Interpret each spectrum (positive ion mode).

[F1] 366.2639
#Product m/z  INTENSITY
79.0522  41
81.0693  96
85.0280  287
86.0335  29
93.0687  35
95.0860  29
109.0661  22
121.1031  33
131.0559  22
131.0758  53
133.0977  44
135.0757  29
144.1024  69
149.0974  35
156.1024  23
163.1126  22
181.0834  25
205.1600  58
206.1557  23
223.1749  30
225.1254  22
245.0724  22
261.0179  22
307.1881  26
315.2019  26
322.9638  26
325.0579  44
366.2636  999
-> Lipid: CAR 14:3 (C21H35NO4, [M+H]+). tR 358 s.
Peaks:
- 81.0693 C6H9+
- 85.0280 C4H5O2+
- 95.0860 C7H11+
- 144.1024 C7H14NO2+
- 156.1024 C8H14NO2+
- 366.2636 C21H36NO4+ precursor

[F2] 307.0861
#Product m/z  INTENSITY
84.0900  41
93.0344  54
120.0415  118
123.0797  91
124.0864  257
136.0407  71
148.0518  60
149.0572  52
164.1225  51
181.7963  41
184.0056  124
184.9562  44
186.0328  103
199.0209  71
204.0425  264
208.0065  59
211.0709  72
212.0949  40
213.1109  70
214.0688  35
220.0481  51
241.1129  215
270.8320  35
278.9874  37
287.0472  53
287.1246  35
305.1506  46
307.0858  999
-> C13H15N4O3S+; most likely C13H14N4O3S as [M+H]+. No structure assigned. Class: Benzene and substituted derivatives. tR 166 s.
Peaks:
- 123.0797 C8H11O+ (C5H4N4O2S lost)
- 124.0864 C6H10N3+ (C7H5NO3S lost)
- 148.0518 C9H8O2+•
- 149.0572 C7H7N3O+•
- 184.0056 C7H6NO3S+ (C6H9N3 lost)
- 186.0328 C6H8N3O2S+ (C7H7NO lost)
- 208.0065 C9H6NO3S+ (C4H9N3 lost)
- 212.0949 C13H12N2O+•
- 307.0858 C13H15N4O3S+ precursor
Structure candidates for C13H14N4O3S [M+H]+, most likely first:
- Cc1cc(C)nc(NS(=O)(=O)c2ccc(NC=O)cc2)n1 (0.15)
- C=Nc1ccc(S(=O)(=O)Nc2nc(C)cc(C)n2)cc1O (in silico) (0.11)
- CC(=O)Nc1ccc(S(=O)(=O)Nc2nccc(C)n2)cc1 (0.05)
- C=Nc1ccc(S(=O)(=O)Nc2nc(C)cc(C)n2)c(O)c1 (in silico) (0.04)
- formylsulfamethin, Cc1cc(NS(=O)(=O)c2ccc(NC=O)cc2)nc(C)n1 (0.03)
- not listed (0.62)

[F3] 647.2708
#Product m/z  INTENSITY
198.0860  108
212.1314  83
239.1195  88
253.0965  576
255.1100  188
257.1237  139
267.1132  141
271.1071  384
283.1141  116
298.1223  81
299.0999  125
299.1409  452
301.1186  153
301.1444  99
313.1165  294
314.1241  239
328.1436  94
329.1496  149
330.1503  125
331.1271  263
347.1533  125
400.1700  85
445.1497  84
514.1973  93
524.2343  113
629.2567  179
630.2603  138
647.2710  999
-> Best formula C27H35FN10O8 as [M+H]+; not identified further. tR 297 s.
Peaks:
- 239.1195 C12H16FN2O2+
- 253.0965 C15H13N2O2+
- 271.1071 C15H15N2O3+
- 313.1165 C10H14FN8O3+
- 328.1436 C21H18N3O+
- 331.1271 C10H16FN8O4+
- 524.2343 C24H30N9O5+ (C3H6FNO3 lost)
- 629.2567 C27H34FN10O7+ (H2O lost)
- 647.2710 C27H36FN10O8+ precursor

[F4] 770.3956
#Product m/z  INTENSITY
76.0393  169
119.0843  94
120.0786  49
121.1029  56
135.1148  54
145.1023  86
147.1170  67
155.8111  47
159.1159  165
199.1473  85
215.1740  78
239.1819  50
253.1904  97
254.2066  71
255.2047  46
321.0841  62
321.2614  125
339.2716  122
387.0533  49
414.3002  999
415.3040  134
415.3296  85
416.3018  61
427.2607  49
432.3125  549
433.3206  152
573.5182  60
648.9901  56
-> The ion is C38H60NO15+. Class: Steroids and steroid derivatives. tR 286 s.
Peaks:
- 76.0393 C2H6NO2+
- 147.1170 C11H15+
- 159.1159 C12H15+
- 199.1473 C15H19+
- 414.3002 C26H40NO3+

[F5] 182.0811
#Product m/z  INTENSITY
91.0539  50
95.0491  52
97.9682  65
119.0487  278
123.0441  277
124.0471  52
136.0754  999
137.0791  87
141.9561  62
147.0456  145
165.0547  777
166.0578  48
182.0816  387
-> The ion is C9H12NO3+. Class: Carboxylic acids and derivatives. tR 35 s.
Peaks:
- 91.0539 C7H7+ (C2H5NO3 lost)
- 95.0491 C6H7O+ (C3H5NO2 lost)
- 119.0487 C8H7O+ (CH5NO2 lost)
- 123.0441 C7H7O2+ (C2H5NO lost)
- 136.0754 C8H10NO+ (CH2O2 lost)
- 165.0547 C9H9O3+ (NH3 lost)
- 182.0816 C9H12NO3+ precursor

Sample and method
Source: Homo sapiens
Acquired on: maXis 4G
Study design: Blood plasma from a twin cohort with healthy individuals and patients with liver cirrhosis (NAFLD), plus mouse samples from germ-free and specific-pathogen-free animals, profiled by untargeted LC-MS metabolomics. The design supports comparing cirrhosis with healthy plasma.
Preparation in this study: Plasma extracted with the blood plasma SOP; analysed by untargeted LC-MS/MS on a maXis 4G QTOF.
Clinical group: healthy
Material: blood plasma
Data set: Nobel twin study blood plasma
Accession: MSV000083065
